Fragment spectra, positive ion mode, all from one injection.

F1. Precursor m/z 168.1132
81.045; 3 <C4H5N2+ loss of C4H9NO> / 82.066; 6 <C5H8N+ loss of C3H6N2O> / 83.061; 8 <C4H7N2+ loss of C4H7NO> / 84.081; 6 <C5H10N+ loss of C3H4N2O> / 84.960; 12 / 86.061; 4 <C4H8NO+ loss of C4H6N2> / 86.097; 6 <C5H12N+ loss of C3H2N2O> / 95.061; 4 <C5H7N2+ loss of C3H7NO> / 96.081; 4 <C6H10N+ loss of C2H4N2O> / 97.076; 14 <C5H9N2+ loss of C3H5NO> / 98.060; 4 <C5H8NO+ loss of C3H6N2> / 98.097; 4 <C6H12N+ loss of C2H2N2O> / 99.056; 3 <C4H7N2O+ loss of C4H7N> / 99.092; 4 <C5H11N2+ loss of C3H3NO> / 100.076; 4 <C5H10NO+ loss of C3H4N2> / 100.112; 3 <C6H14N+ loss of C2N2O> / 102.971; 3 / 109.076; 8 <C6H9N2+ loss of C2H5NO> / 111.092; 12 <C6H11N2+ loss of C2H3NO> / 112.087; 3 <C5H10N3+ loss of C3H4O> / 113.071; 4 <C5H9N2O+ loss of C3H5N> / 113.108; 4 <C6H13N2+ loss of C2HNO> / 123.092; 9 / 125.071; 4 <C6H9N2O+ loss of C2H5N> / 125.107; 6 <C7H13N2+ loss of HNCO> / 126.055; 5 / 126.091; 3 <C7H12NO+ loss of CH2N2> / 126.103; 5 <C6H12N3+ loss of C2H2O> / 138.102; 13 <C7H12N3+ loss of CH2O> / 139.087; 4 / 141.102; 30 <C7H13N2O+ loss of HCN> / 141.138; 12 / 150.102; 8 <C8H12N3+ loss of H2O> / 151.086; 5 <C8H11N2O+ loss of NH3> / 151.123; 4 / 168.113; 100 <precursor>
Result: Tentative composition C8H14N3O+. tR 0.5 min.

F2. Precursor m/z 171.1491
83.050; 2 / 83.061; 5 <C4H7N2+ loss of C5H12O> / 83.086; 3 / 84.081; 4 <C5H10N+ loss of C4H9NO> / 85.077; 4 <C4H9N2+ loss of C5H10O> / 86.097; 8 <C5H12N+ loss of C4H7NO> / 88.076; 3 / 88.953; 5 / 89.071; 4 <C3H9N2O+ loss of C6H10> / 97.077; 5 <C5H9N2+ loss of C4H10O> / 98.097; 3 / 99.092; 3 / 100.076; 3 / 100.113; 100 <C6H14N+ loss of C3H5NO> / 102.055; 2 / 102.092; 3 / 111.045; 3 / 111.081; 3 / 111.092; 4 / 112.076; 3 / 113.071; 2 / 114.092; 4 / 125.096; 3 / 125.107; 2 / 126.092; 4 <C7H12NO+ loss of C2H7N> / 127.087; 3 / 128.143; 3 / 129.102; 3 / 141.103; 5 <C7H13N2O+ loss of C2H6> / 144.102; 7 / 144.121; 2 / 153.091; 2 / 153.102; 6 / 153.139; 4 / 154.122; 2 / 171.149; 55 <precursor>
Result: C9H19N2O+; most likely C9H18N2O as [M+H]+. No structure assigned. tR 0.5 min.

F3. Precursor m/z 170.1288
82.066; 8 <C5H8N+ loss of C3H8N2O> / 83.061; 10 <C4H7N2+ loss of C4H9NO> / 84.081; 20 <C5H10N+ loss of C3H6N2O> / 85.076; 8 <C4H9N2+ loss of C4H7NO> / 86.060; 10 <C4H8NO+ loss of C4H8N2> / 86.097; 11 <C5H12N+ loss of C3H4N2O> / 88.076; 9 <C4H10NO+ loss of C4H6N2> / 96.081; 7 <C6H10N+ loss of C2H6N2O> / 97.076; 24 <C5H9N2+ loss of C3H7NO> / 98.097; 8 <C6H12N+ loss of C2H4N2O> / 99.056; 9 <C4H7N2O+ loss of C4H9N> / 99.092; 21 <C5H11N2+ loss of C3H5NO> / 100.076; 49 <C5H10NO+ loss of C3H6N2> / 100.112; 13 <C6H14N+ loss of C2H2N2O> / 110.060; 8 <C6H8NO+ loss of C2H8N2> / 111.092; 24 <C6H11N2+ loss of C2H5NO> / 112.076; 11 <C6H10NO+ loss of C2H6N2> / 113.071; 9 <C5H9N2O+ loss of C3H7N> / 113.108; 14 <C6H13N2+ loss of C2H3NO> / 114.092; 83 <C6H12NO+ loss of C2H4N2> / 115.124; 12 <C6H15N2+ loss of C2HNO> / 124.076; 8 <C7H10NO+ loss of CH6N2> / 125.071; 14 <C6H9N2O+ loss of C2H7N> / 125.107; 22 <C7H13N2+ loss of CH3NO> / 127.087; 8 <C6H11N2O+ loss of C2H5N> / 128.071; 10 / 128.971; 8 / 143.082; 9 / 143.118; 77 <C7H15N2O+ loss of HCN> / 146.982; 13 / 152.070; 9 / 152.107; 9 / 152.118; 12 <C8H14N3+ loss of H2O> / 153.102; 21 <C8H13N2O+ loss of NH3> / 153.139; 7 / 170.129; 100 <precursor>
Result: Ion formula C8H16N3O+; adduct and structure open. tR 0.5 min.

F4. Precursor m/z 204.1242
84.045; 1 / 85.029; 100 <C4H5O2+> / 109.065; 1 / 126.055; 2 / 138.055; 3 / 144.066; 1 / 144.102; 4 / 145.050; 15 <C6H9O4+ loss of C3H9N> / 169.086; 1 / 204.123; 44 <precursor>
Result: Ion formula C9H18NO4+; adduct and structure open. Likely class: Carboxylic acids and derivatives. tR 0.6 min.

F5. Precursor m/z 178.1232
91.055; 12 <C7H7+ loss of C4H9NO> / 97.008; 1 / 106.008; 1 / 118.881; 1 / 119.049; 33 <C8H7O+ loss of C3H9N> / 121.089; 1 / 135.104; 1 / 154.936; 1 / 160.112; 1 / 178.123; 100 <precursor>
Result: Ion formula C11H16NO+; adduct and structure open. tR 0.6 min.
Structure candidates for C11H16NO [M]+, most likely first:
trimethyl(phenacyl)azanium, C[N+](C)(C)CC(=O)c1ccccc1 0.18
(2-formylphenyl)methyl-trimethylazanium, C[N+](C)(C)Cc1ccccc1C=O 0.05
[(E)-2-(4-hydroxyphenyl)ethenyl]-trimethylazanium, C[N+](C)(C)C=Cc1ccc(O)cc1 0.05
something else 0.72

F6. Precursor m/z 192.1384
77.095; 1 / 79.055; 1 / 93.068; 1 / 98.096; 1 / 100.025; 1 / 105.070; 20 <C8H9+ loss of C4H9NO> / 105.963; 1 / 118.880; 2 / 120.024; 1 / 123.965; 1 / 128.019; 16 / 132.889; 1 / 133.065; 63 <C9H9O+ loss of C3H9N> / 134.096; 2 / 136.901; 1 / 144.080; 1 / 147.065; 1 / 150.091; 1 / 150.900; 2 / 168.911; 2 / 174.090; 1 / 174.149; 3 / 192.138; 100 <precursor>
Result: Ion formula C12H18NO+; adduct and structure open. tR 0.7 min.

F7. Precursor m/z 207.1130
80.948; 2 / 120.081; 6 <C8H10N+ loss of C3H5NO2> / 121.089; 12 / 134.096; 1 / 161.107; 42 <C10H13N2+ loss of CH2O2> / 162.091; 51 <C10H12NO+ loss of CH3NO> / 179.118; 100 <C10H15N2O+ loss of CO> / 180.102; 89 <C10H14NO2+ loss of HCN> / 207.113; 46 <precursor>
Result: Ion formula C11H15N2O2+; adduct and structure open. tR 0.9 min.

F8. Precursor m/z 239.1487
89.060; 100 <C4H9O2+> / 90.977; 2 / 107.070; 2 / 109.101; 1 / 119.086; 1 / 121.101; 1 / 123.081; 3 / 125.021; 2 / 133.086; 44 <C6H13O3+> / 137.058; 2 / 151.097; 3 / 175.111; 1 / 177.112; 4 / 179.082; 1 / 179.106; 2 / 195.122; 2 / 221.079; 5 / 221.117; 1 / 239.147; 9 <precursor>
Result: Ion formula C10H23O6+; adduct and structure open. May be an in-source fragment. tR 1.6 min.

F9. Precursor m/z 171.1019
79.055; 2 / 81.071; 4 / 83.050; 3 / 83.086; 13 <C6H11+ loss of C3H4O3> / 88.953; 9 / 89.071; 2 / 91.055; 9 <C7H7+ loss of C2H8O3> / 93.070; 44 <C7H9+ loss of C2H6O3> / 95.050; 8 <C6H7O+ loss of C3H8O2> / 95.086; 1 / 97.065; 3 / 100.113; 6 / 106.964; 3 / 107.086; 5 <C8H11+ loss of CH2O2 + H2O> / 109.065; 3 / 111.044; 8 <C6H7O2+ loss of C3H8O> / 111.081; 100 <C7H11O+ loss of C2H4O2> / 113.060; 3 / 113.108; 1 / 123.080; 1 / 124.974; 1 / 125.060; 2 / 125.096; 5 <C8H13O+ loss of CH2O2> / 129.091; 1 / 135.045; 1 / 135.081; 3 / 142.147; 4 / 153.055; 2 / 153.091; 6 <C9H13O2+ loss of H2O> / 171.100; 16
Result: Ion formula C9H15O3+; adduct and structure open. tR 1.8 min.

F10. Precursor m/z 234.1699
84.960; 40 / 93.070; 9 <C7H9+> / 95.086; 7 <C7H11+> / 97.065; 100 <C6H9O+> / 102.971; 8 / 103.039; 8 <C4H7O3+> / 111.044; 7 <C6H7O2+> / 111.081; 59 <C7H11O+> / 112.873; 7 / 115.076; 7 <C6H11O2+> / 125.097; 6 <C8H13O+> / 135.081; 7 <C9H11O+ loss of C2H13NO3> / 139.075; 40 / 141.055; 13 / 153.091; 19 <C9H13O2+ loss of C2H11NO2> / 157.086; 9 <C8H13O3+ loss of C3H11NO> / 171.102; 21 <C9H15O3+ loss of C2H9NO> / 181.051; 8 / 181.086; 15 / 192.941; 12 / 199.096; 30 / 210.951; 72 / 228.961; 28
Result: Ion formula C11H24NO4+; adduct and structure open. tR 1.9 min.

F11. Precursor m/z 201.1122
81.070; 2 / 83.050; 1 / 85.029; 2 / 91.055; 1 / 93.070; 3 / 95.050; 6 <C6H7O+> / 95.086; 38 <C7H11+> / 97.065; 4 <C6H9O+> / 99.044; 2 / 99.081; 2 / 101.060; 1 / 103.039; 7 <C4H7O3+ loss of C6H10O> / 105.071; 1 / 109.065; 5 <C7H9O+ loss of C3H8O3> / 109.101; 2 / 111.081; 2 / 113.060; 12 <C6H9O2+ loss of C4H8O2> / 119.086; 14 <C9H11+ loss of CH6O4> / 121.101; 4 / 123.044; 2 / 123.081; 100 / 125.060; 3 / 127.076; 4 / 128.144; 1 / 137.060; 3 / 137.096; 10 / 141.054; 4 <C7H9O3+ loss of C3H8O> / 141.091; 2 / 147.080; 3 / 155.070; 6 <C8H11O3+ loss of C2H6O> / 155.106; 1 / 165.055; 2 / 165.091; 9 <C10H13O2+ loss of 2 H2O> / 183.066; 1 / 183.102; 13 <C10H15O3+ loss of H2O> / 201.110; 10
Result: Ion formula C10H17O4+; adduct and structure open. tR 2.4 min.

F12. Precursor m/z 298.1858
84.961; 8 / 87.045; 98 <C4H7O2+> / 89.060; 32 <C4H9O2+> / 103.039; 65 <C4H7O3+> / 115.076; 16 <C6H11O2+> / 121.086; 18 / 131.070; 29 <C6H11O3+> / 133.086; 34 <C6H13O3+> / 147.066; 9 <C6H11O4+> / 158.997; 7 / 175.096; 13 / 207.123; 47 <C9H19O5+ loss of C3H9NO2> / 235.118; 32 <C10H19O6+ loss of C2H9NO> / 253.128; 100 <C10H21O7+ loss of C2H7N> / 257.071; 19 / 275.081; 24 / 298.188; 8 <precursor>
Result: C12H28NO7+; most likely C12H24O7 as [M+NH4]+. No structure assigned. Likely class: Carboxylic acids and derivatives. tR 2.5 min.
Structure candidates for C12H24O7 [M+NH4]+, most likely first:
CCOC(=O)COCCOCCOCCOCCO 0.48
something else 0.52

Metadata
MS platform: Q Exactive
Method: IODA acquisition, positive mode
Run type: blank
Study: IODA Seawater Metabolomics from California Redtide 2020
